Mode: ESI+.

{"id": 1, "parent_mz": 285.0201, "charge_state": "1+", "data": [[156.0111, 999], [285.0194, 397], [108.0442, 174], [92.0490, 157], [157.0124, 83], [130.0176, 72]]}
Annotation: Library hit: Sulfachloropyridazine; C10H9ClN4O2S; [M+H]+; Nc1ccc(S(=O)(=O)Nc2ccc(Cl)nn2)cc1. The spectrum does not separate it from Sulfaclozine (Nc1ccc(S(=O)(=O)Nc2cncc(Cl)n2)cc1). Belongs to Benzene and substituted derivatives. RT = 177 s

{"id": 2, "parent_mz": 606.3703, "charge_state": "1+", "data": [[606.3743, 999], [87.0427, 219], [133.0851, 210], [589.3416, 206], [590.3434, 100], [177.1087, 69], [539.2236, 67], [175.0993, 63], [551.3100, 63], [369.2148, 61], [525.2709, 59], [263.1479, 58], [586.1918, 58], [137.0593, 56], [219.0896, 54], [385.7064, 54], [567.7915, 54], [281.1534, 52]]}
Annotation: Ion C30H53N3NaO8+; neutral C30H53N3O8, RDBE 6; structure open. RT = 202 s

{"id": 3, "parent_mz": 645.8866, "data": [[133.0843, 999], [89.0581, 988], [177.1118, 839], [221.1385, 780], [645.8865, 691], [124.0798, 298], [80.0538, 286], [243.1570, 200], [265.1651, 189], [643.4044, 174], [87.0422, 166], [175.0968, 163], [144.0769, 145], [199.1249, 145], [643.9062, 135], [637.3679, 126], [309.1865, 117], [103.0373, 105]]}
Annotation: No confident match or formula. RT = 226 s

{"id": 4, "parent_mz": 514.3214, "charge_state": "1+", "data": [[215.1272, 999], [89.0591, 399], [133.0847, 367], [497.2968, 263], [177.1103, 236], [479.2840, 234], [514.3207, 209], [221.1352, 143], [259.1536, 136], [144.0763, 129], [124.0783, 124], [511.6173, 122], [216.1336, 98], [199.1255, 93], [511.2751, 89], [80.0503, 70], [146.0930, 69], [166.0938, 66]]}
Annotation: Fragment formulas: 497.2968 C23H45O11+, 215.1272 C11H19O4+, 133.0847 C6H13O3+, 89.0591 C4H9O2+. C23H48NO11+; most likely C23H44O11 as [M+NH4]+. No structure assigned. RT = 233 s.
Ranked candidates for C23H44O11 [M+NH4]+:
O=C(O)CCCCCCCC(=O)OCCOCCOCCOCCOCCOCCOCCO (in silico) (0.20)
something else (0.80)

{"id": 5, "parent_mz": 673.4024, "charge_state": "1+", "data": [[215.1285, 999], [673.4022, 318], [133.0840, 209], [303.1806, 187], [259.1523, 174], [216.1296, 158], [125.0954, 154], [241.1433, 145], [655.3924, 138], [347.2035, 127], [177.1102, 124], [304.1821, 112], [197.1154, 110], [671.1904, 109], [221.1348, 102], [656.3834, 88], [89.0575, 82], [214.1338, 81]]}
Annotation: Fragment formulas: 303.1806 C15H27O6+, 215.1285 C11H19O4+. Ion formula C31H61O15+; adduct and structure open. RT = 243 s

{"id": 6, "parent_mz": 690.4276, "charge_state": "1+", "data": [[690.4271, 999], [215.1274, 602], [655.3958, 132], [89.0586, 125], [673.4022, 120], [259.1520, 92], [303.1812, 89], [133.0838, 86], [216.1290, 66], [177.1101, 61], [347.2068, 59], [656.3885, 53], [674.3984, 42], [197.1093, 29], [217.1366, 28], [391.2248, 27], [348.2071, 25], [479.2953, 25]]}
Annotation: Fragment formulas: 673.4022 C31H61O15+, 347.2068 C17H31O7+, 303.1812 C15H27O6+, 259.1520 C13H23O5+, 215.1274 C11H19O4+, 89.0586 C4H9O2+. C31H64NO15+; most likely C31H60O15 as [M+NH4]+. No structure assigned. RT = 243 s.
Ranked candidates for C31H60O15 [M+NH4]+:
O=C(O)CCCCCCCC(=O)OCCOCCOCCOCCOCCOCCOCCOCCOCCOCCOCCO (in silico) (0.19)
something else (0.81)

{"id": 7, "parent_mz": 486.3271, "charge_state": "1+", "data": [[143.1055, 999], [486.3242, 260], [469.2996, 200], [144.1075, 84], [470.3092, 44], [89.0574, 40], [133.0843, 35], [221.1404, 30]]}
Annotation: C22H48NO10+; most likely C22H44O10 as [M+NH4]+. No structure assigned. RT = 260 s.
Ranked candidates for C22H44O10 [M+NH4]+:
CCCCCC(=O)OCCOCCOCCOCCOCCOCCOCCOCCO (0.45)
something else (0.55)

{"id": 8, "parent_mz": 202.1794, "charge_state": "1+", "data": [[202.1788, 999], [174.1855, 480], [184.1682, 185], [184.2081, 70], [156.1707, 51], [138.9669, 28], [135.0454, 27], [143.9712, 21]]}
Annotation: Main product ions: 184.1682 C11H22NO+, 174.1855 C10H24NO+. C11H24NO2+; most likely C11H23NO2 as [M+H]+. No structure assigned. RT = 266 s.
Ranked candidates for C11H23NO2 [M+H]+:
CCCCCCCCN(C=O)CCO (in silico) (0.18)
something else (0.82)

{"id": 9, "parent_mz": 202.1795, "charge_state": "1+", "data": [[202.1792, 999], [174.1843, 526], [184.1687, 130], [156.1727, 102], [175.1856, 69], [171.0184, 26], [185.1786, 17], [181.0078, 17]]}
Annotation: Peaks explained: 184.1687 C11H22NO+, 174.1843 C10H24NO+. C11H24NO2+; most likely C11H23NO2 as [M+H]+. No structure assigned. RT = 268 s.
Ranked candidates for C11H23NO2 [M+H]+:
CCCCCCCCN(C=O)CCO (in silico) (0.18)
something else (0.82)

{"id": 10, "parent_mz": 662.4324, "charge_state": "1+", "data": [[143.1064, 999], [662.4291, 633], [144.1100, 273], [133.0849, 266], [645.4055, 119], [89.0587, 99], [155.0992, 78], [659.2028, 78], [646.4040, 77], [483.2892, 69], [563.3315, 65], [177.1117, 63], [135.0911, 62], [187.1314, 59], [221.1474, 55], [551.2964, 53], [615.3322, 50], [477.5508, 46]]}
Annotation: Fragment formulas: 143.1064 C8H15O2+, 133.0849 C6H13O3+. Ion formula C30H64NO14+; adduct and structure open. RT = 270 s

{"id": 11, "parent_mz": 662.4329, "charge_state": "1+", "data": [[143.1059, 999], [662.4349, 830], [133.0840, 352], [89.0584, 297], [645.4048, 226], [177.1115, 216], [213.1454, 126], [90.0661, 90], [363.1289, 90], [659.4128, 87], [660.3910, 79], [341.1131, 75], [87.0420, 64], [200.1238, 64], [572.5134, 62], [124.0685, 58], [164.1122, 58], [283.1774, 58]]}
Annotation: Ion formula C30H64NO14+; adduct and structure open. RT = 271 s

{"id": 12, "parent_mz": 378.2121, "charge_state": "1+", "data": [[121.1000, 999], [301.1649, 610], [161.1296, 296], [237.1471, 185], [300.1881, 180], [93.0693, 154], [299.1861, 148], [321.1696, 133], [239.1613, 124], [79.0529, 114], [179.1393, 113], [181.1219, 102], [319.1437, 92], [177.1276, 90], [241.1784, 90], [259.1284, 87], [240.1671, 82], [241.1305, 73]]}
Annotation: C17H32NO8+; most likely C17H28O8 as [M+NH4]+. No structure assigned. RT = 283 s.
Ranked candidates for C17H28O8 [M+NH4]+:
[5-acetyloxy-3,3-bis(2-acetyloxyethyl)pentyl] acetate, CC(=O)OCCC(CCOC(C)=O)(CCOC(C)=O)CCOC(C)=O (0.14)
4,6,8-triacetyloxynonan-2-yl acetate, CC(=O)OC(C)CC(CC(CC(C)OC(C)=O)OC(C)=O)OC(C)=O (0.11)
[(2R,3R,4R,5S)-3,4,5-triacetyloxynonan-2-yl] acetate, CCCCC(OC(C)=O)C(OC(C)=O)C(OC(C)=O)C(C)OC(C)=O (0.06)
CC(=O)OCC(CCCCCC(COC(C)=O)OC(C)=O)OC(C)=O (in silico) (0.03)
something else (0.66)

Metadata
Sample origin: Homo sapiens
Acquired on: maXis impact HD
Extract: 90% ethanol-water
Material: stool (fecal swab)
Method: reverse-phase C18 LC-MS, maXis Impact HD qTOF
Dataset: American Gut Phase 1 - Metabolomics
Tags: human, stool, fecal, metabolome
Accession: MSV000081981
